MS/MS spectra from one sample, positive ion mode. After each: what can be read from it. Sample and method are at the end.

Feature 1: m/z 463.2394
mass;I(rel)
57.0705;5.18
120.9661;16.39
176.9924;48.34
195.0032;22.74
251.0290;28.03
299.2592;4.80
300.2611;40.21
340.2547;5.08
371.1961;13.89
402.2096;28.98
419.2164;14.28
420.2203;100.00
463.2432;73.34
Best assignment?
No annotation. RT 5.9 min.

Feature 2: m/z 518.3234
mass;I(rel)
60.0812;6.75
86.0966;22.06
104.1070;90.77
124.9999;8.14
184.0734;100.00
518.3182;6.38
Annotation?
Fragments are those of a lysophosphatidylcholine. Mass fits LPC 18:3, C26H48NO7P, as [M+H]+. Double-bond position and branching are not determined. RT 5.8 min.
Annotated peaks: 60.0812: C3H10N+; 86.0966: C5H12N+; 104.1070: C5H14NO+; 124.9999: C2H6O4P+; 184.0734: C5H15NO4P+; 518.3182: precursor

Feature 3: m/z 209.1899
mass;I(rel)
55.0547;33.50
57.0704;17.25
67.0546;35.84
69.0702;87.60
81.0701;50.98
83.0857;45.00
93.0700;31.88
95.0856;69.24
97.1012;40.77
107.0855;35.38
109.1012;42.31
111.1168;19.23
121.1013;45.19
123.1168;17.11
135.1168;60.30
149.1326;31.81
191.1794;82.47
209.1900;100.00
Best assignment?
The ion is C14H25O+. Likely class: Fatty Acyls. RT 5.7 min.
Annotated peaks: 55.0547: C4H7+; 57.0704: C4H9+; 67.0546: C5H7+; 69.0702: C5H9+; 81.0701: C6H9+; 83.0857: C6H11+; 93.0700: C7H9+; 95.0856: C7H11+; 97.1012: C7H13+; 107.0855: C8H11+; 109.1012: C8H13+; 111.1168: C8H15+ loss of C6H10O; 123.1168: C9H15+ loss of C5H10O; 149.1326: C11H17+ loss of C3H8O; 191.1794: C14H23+ loss of H2O; 209.1900: precursor

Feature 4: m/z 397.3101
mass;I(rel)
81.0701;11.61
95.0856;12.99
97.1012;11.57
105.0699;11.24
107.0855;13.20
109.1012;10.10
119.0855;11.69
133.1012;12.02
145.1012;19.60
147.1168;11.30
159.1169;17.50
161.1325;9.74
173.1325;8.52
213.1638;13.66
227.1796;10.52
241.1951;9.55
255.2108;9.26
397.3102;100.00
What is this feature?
The ion is C27H41O2+. Likely class: Steroids and steroid derivatives. RT 5.8 min.
Annotated peaks: 81.0701: C6H9+; 95.0856: C7H11+; 97.1012: C7H13+; 105.0699: C8H9+; 107.0855: C8H11+; 109.1012: C8H13+; 119.0855: C9H11+; 145.1012: C11H13+; 147.1168: C11H15+; 159.1169: C12H15+; 161.1325: C12H17+; 173.1325: C13H17+; 213.1638: C16H21+; 227.1796: C17H23+; 241.1951: C18H25+; 255.2108: C19H27+; 397.3102: precursor

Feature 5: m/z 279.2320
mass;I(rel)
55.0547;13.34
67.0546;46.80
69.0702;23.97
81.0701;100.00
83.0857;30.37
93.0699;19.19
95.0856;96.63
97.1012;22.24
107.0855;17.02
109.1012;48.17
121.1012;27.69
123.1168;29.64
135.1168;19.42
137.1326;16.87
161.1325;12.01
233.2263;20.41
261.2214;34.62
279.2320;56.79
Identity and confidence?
The ion is C18H31O2+. Likely class: Fatty Acyls. RT 5.9 min.
Annotated peaks: 55.0547: C4H7+; 67.0546: C5H7+; 69.0702: C5H9+; 81.0701: C6H9+; 83.0857: C6H11+; 93.0699: C7H9+; 95.0856: C7H11+; 97.1012: C7H13+; 107.0855: C8H11+; 109.1012: C8H13+; 123.1168: C9H15+; 137.1326: C10H17+; 161.1325: C12H17+; 233.2263: C17H29+ loss of CH2O2; 261.2214: C18H29O+ loss of H2O; 279.2320: precursor

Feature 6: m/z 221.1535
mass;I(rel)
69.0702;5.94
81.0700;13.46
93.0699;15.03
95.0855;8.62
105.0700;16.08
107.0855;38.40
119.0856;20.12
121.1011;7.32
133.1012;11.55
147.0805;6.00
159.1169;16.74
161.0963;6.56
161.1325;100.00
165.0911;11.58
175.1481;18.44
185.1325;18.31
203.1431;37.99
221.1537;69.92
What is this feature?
Ion C14H21O2+, likely [M+H]+ of C14H20O2; structure open. RT 5.8 min.
Annotated peaks: 69.0702: C5H9+; 81.0700: C6H9+; 93.0699: C7H9+; 95.0855: C7H11+; 105.0700: C8H9+; 107.0855: C8H11+; 119.0856: C9H11+; 147.0805: C10H11O+ loss of C4H10O; 159.1169: C12H15+ loss of C2H6O2; 161.0963: C11H13O+ loss of C3H8O; 161.1325: C12H17+ loss of C2H4O2; 165.0911: C10H13O2+ loss of C4H8; 175.1481: C13H19+ loss of CH2O2; 185.1325: C14H17+ loss of 2 H2O; 203.1431: C14H19O+ loss of H2O; 221.1537: precursor

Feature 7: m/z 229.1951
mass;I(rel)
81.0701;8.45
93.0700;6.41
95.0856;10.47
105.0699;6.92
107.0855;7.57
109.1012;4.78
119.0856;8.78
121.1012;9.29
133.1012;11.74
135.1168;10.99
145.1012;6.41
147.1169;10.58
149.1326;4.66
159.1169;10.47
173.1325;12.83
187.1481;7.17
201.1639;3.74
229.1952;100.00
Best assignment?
The ion is C17H25+. RT 5.8 min.
Annotated peaks: 81.0701: C6H9+; 93.0700: C7H9+; 95.0856: C7H11+; 105.0699: C8H9+; 107.0855: C8H11+; 109.1012: C8H13+; 119.0856: C9H11+; 145.1012: C11H13+ loss of C6H12; 147.1169: C11H15+ loss of C6H10; 149.1326: C11H17+ loss of C6H8; 159.1169: C12H15+ loss of C5H10; 173.1325: C13H17+ loss of C4H8; 187.1481: C14H19+ loss of C3H6; 201.1639: C15H21+ loss of C2H4; 229.1952: precursor

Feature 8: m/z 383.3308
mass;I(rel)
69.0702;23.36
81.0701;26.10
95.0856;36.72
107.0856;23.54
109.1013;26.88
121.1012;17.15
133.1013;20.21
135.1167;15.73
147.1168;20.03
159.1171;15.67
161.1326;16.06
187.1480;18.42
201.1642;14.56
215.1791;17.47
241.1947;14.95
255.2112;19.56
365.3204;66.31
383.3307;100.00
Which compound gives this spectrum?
The ion is C27H43O+. Likely class: Steroids and steroid derivatives. RT 5.9 min.
Annotated peaks: 69.0702: C5H9+; 81.0701: C6H9+; 95.0856: C7H11+; 107.0856: C8H11+; 109.1013: C8H13+; 147.1168: C11H15+; 159.1171: C12H15+; 161.1326: C12H17+; 187.1480: C14H19+; 201.1642: C15H21+; 215.1791: C16H23+; 241.1947: C18H25+; 255.2112: C19H27+; 365.3204: C27H41+ loss of H2O; 383.3307: precursor
Structure candidates, most likely first: CC(C)=CCCC(C)C1CCC2C3C(O)CC4CC(O)CCC4(C)C3CC(O)C12C as [M+H-2H2O]+, p=0.06; 7-dehydrodesmosterol, CC(C)=CCCC(C)C1CCC2C3=CC=C4CC(O)CCC4(C)C3CCC21C as [M+H]+, p=0.04; other, p=0.90

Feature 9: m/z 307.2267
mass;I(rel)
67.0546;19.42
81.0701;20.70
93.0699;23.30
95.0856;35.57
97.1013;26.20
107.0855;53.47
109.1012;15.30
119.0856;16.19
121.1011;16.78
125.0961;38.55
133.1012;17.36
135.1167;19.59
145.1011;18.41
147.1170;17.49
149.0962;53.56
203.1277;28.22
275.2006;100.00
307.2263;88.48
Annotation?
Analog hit: FA 18:2;O3 | [M+H-2H2O]+ | delta +14.0157 | +CH2. Ion formula C19H31O3+. Reads as one more CH2 (methylated form or homolog). The formula is firmer than the structure. RT 5.8 min.
Annotated peaks: 67.0546: C5H7+; 81.0701: C6H9+; 93.0699: C7H9+; 95.0856: C7H11+; 97.1013: C7H13+; 107.0855: C8H11+; 109.1012: C8H13+; 119.0856: C9H11+; 125.0961: C8H13O+; 145.1011: C11H13+; 147.1170: C11H15+; 149.0962: C10H13O+; 275.2006: C18H27O2+ loss of CH4O; 307.2263: precursor

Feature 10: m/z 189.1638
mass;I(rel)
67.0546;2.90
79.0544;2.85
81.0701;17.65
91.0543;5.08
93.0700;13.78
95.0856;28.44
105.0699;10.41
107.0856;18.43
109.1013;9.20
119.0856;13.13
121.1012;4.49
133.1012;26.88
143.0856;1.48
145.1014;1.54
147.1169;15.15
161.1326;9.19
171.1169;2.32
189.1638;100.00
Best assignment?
The ion is C14H21+. RT 5.8 min.
Annotated peaks: 67.0546: C5H7+; 79.0544: C6H7+; 81.0701: C6H9+; 91.0543: C7H7+ loss of C7H14; 93.0700: C7H9+ loss of C7H12; 95.0856: C7H11+ loss of C7H10; 105.0699: C8H9+ loss of C6H12; 107.0856: C8H11+ loss of C6H10; 109.1013: C8H13+ loss of C6H8; 119.0856: C9H11+ loss of C5H10; 145.1014: C11H13+ loss of C3H8; 147.1169: C11H15+ loss of C3H6; 161.1326: C12H17+ loss of C2H4; 189.1638: precursor

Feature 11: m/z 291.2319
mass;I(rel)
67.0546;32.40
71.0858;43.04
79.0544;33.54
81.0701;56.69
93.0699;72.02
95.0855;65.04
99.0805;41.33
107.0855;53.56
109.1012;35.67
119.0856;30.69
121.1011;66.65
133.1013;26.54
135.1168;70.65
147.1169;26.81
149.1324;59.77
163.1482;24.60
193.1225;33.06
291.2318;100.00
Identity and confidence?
The ion is C19H31O2+. RT 5.7 min.
Annotated peaks: 67.0546: C5H7+; 71.0858: C5H11+; 79.0544: C6H7+; 81.0701: C6H9+; 93.0699: C7H9+; 95.0855: C7H11+; 99.0805: C6H11O+; 107.0855: C8H11+; 109.1012: C8H13+; 119.0856: C9H11+; 147.1169: C11H15+; 149.1324: C11H17+; 163.1482: C12H19+; 193.1225: C12H17O2+ loss of C7H14; 291.2318: precursor

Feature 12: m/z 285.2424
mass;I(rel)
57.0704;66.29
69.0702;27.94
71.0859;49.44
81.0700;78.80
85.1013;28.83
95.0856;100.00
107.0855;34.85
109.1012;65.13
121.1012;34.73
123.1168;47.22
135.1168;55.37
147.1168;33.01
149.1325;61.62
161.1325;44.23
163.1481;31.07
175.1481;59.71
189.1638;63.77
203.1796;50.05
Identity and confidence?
The ion is C17H33O3+. RT 5.9 min.
Annotated peaks: 57.0704: C4H9+; 69.0702: C5H9+; 71.0859: C5H11+; 81.0700: C6H9+; 85.1013: C6H13+; 95.0856: C7H11+; 107.0855: C8H11+; 109.1012: C8H13+; 123.1168: C9H15+; 147.1168: C11H15+; 149.1325: C11H17+; 189.1638: C14H21+ loss of C3H12O3; 203.1796: C15H23+ loss of C2H10O3

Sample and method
Source given for the study: environmental samples
Mass spectrometer: Q Exactive
Study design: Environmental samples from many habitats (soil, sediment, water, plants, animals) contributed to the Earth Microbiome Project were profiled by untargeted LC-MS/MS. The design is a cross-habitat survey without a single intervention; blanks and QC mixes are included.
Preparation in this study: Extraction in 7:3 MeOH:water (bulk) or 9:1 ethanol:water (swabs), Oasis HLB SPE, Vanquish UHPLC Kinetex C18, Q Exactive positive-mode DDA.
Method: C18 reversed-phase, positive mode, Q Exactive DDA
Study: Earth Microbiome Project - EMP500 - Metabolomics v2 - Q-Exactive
